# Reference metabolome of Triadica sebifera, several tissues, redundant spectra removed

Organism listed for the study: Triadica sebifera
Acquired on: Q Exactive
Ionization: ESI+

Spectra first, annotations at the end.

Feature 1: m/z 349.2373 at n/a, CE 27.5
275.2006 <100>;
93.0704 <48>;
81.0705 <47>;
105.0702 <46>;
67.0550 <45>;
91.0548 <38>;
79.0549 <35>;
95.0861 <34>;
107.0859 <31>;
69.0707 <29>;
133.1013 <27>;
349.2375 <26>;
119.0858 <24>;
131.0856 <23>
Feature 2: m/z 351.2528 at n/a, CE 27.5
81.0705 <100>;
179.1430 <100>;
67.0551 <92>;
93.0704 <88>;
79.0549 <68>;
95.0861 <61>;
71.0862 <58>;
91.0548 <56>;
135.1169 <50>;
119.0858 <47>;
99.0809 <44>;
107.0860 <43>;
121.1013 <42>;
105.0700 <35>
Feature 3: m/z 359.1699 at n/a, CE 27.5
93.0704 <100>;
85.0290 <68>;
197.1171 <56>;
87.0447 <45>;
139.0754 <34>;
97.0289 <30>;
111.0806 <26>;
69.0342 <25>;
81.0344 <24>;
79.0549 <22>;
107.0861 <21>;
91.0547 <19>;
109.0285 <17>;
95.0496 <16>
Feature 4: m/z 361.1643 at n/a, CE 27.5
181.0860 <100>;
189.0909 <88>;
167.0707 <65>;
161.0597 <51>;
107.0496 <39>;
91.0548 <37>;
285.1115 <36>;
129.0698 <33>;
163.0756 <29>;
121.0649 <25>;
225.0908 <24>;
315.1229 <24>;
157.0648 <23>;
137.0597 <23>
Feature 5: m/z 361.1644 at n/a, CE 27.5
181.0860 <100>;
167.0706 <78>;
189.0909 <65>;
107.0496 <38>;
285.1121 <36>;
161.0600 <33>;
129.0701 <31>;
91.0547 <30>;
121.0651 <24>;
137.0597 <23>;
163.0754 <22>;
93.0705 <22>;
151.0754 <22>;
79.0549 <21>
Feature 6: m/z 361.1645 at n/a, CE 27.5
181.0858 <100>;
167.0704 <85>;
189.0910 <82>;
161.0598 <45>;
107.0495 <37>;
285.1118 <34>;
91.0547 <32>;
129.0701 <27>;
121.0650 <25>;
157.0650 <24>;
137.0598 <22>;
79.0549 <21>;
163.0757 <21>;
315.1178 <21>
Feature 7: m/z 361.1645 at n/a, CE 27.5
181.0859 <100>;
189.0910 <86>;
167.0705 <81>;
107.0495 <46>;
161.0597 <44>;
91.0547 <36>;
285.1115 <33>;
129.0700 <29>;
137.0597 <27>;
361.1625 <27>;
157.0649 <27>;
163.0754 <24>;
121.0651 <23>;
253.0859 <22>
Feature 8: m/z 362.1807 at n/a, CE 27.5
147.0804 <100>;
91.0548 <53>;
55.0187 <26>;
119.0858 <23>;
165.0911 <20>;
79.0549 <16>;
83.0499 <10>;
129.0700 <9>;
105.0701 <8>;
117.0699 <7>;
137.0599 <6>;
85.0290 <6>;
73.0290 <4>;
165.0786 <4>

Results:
1 (349.2373): The ion is C21H33O4+.
Peaks:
- 349.2375 C21H33O4+ precursor
- 275.2006 C18H27O2+ (loss of C3H6O2)
- 133.1013 C10H13+
- 131.0856 C10H11+
- 119.0858 C9H11+
- 107.0859 C8H11+
- 105.0702 C8H9+
- 95.0861 C7H11+
- 93.0704 C7H9+
- 91.0548 C7H7+
- 81.0705 C6H9+
- 79.0549 C6H7+
- 69.0707 C5H9+
- 67.0550 C5H7+
Structure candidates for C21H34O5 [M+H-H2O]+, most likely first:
- CCC=CCC1C(=O)C=CC1CCCCCCCC(=O)OCC(O)CO: 0.38
- none of these: 0.62
2 (351.2528): The ion is C21H35O4+.
Peaks:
- 179.1430 C12H19O+
- 135.1169 C10H15+
- 121.1013 C9H13+
- 119.0858 C9H11+
- 107.0860 C8H11+
- 105.0700 C8H9+
- 99.0809 C6H11O+
- 95.0861 C7H11+
- 93.0704 C7H9+
- 91.0548 C7H7+
- 81.0705 C6H9+
- 79.0549 C6H7+
- 71.0862 C5H11+
- 67.0551 C5H7+
3 (359.1699): C17H27O8+; most likely C17H26O8 as [M+H]+. No structure assigned. Estimated probability 0.97.
Peaks:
- 197.1171 C11H17O3+
- 139.0754 C8H11O2+
- 111.0806 C7H11O+
- 109.0285 C6H5O2+
- 107.0861 C8H11+
- 97.0289 C5H5O2+
- 95.0496 C6H7O+
- 93.0704 C7H9+
- 91.0547 C7H7+
- 87.0447 C4H7O2+
- 85.0290 C4H5O2+
- 81.0344 C5H5O+
- 79.0549 C6H7+
- 69.0342 C4H5O+
4 (361.1643): The ion is C20H25O6+. Estimated probability 1.00.
Peaks:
- 315.1229 C18H19O5+ (loss of C2H6O)
- 285.1115 C17H17O4+ (loss of C3H8O2)
- 225.0908 C15H13O2+
- 189.0909 C12H13O2+
- 181.0860 C10H13O3+
- 167.0707 C9H11O3+
- 163.0756 C10H11O2+
- 161.0597 C10H9O2+
- 157.0648 C11H9O+
- 137.0597 C8H9O2+
- 129.0698 C10H9+
- 121.0649 C8H9O+
- 107.0496 C7H7O+
- 91.0548 C7H7+
5 (361.1644): The ion is C20H25O6+. Estimated probability 1.00.
Peaks:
- 285.1121 C17H17O4+ (loss of C3H8O2)
- 189.0909 C12H13O2+
- 181.0860 C10H13O3+
- 167.0706 C9H11O3+
- 163.0754 C10H11O2+
- 161.0600 C10H9O2+
- 151.0754 C9H11O2+
- 137.0597 C8H9O2+
- 129.0701 C10H9+
- 121.0651 C8H9O+
- 107.0496 C7H7O+
- 93.0705 C7H9+
- 91.0547 C7H7+
- 79.0549 C6H7+
6 (361.1645): The ion is C20H25O6+. Estimated probability 1.00.
Peaks:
- 285.1118 C17H17O4+ (loss of C3H8O2)
- 189.0910 C12H13O2+
- 181.0858 C10H13O3+
- 167.0704 C9H11O3+
- 163.0757 C10H11O2+
- 161.0598 C10H9O2+
- 157.0650 C11H9O+
- 137.0598 C8H9O2+
- 129.0701 C10H9+
- 121.0650 C8H9O+
- 107.0495 C7H7O+
- 91.0547 C7H7+
- 79.0549 C6H7+
7 (361.1645): The ion is C20H25O6+. Estimated probability 1.00.
Peaks:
- 361.1625 C20H25O6+ precursor
- 285.1115 C17H17O4+ (loss of C3H8O2)
- 189.0910 C12H13O2+
- 181.0859 C10H13O3+
- 167.0705 C9H11O3+
- 163.0754 C10H11O2+
- 161.0597 C10H9O2+
- 157.0649 C11H9O+
- 137.0597 C8H9O2+
- 129.0700 C10H9+
- 121.0651 C8H9O+
- 107.0495 C7H7O+
- 91.0547 C7H7+
8 (362.1807): The ion is C16H28NO8+.
Peaks:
- 165.0911 C10H13O2+
- 147.0804 C10H11O+
- 137.0599 C8H9O2+
- 129.0700 C10H9+
- 119.0858 C9H11+
- 117.0699 C9H9+
- 105.0701 C8H9+
- 91.0548 C7H7+
- 85.0290 C4H5O2+
- 83.0499 C5H7O+
- 79.0549 C6H7+
- 73.0290 C3H5O2+
- 55.0187 C3H3O+
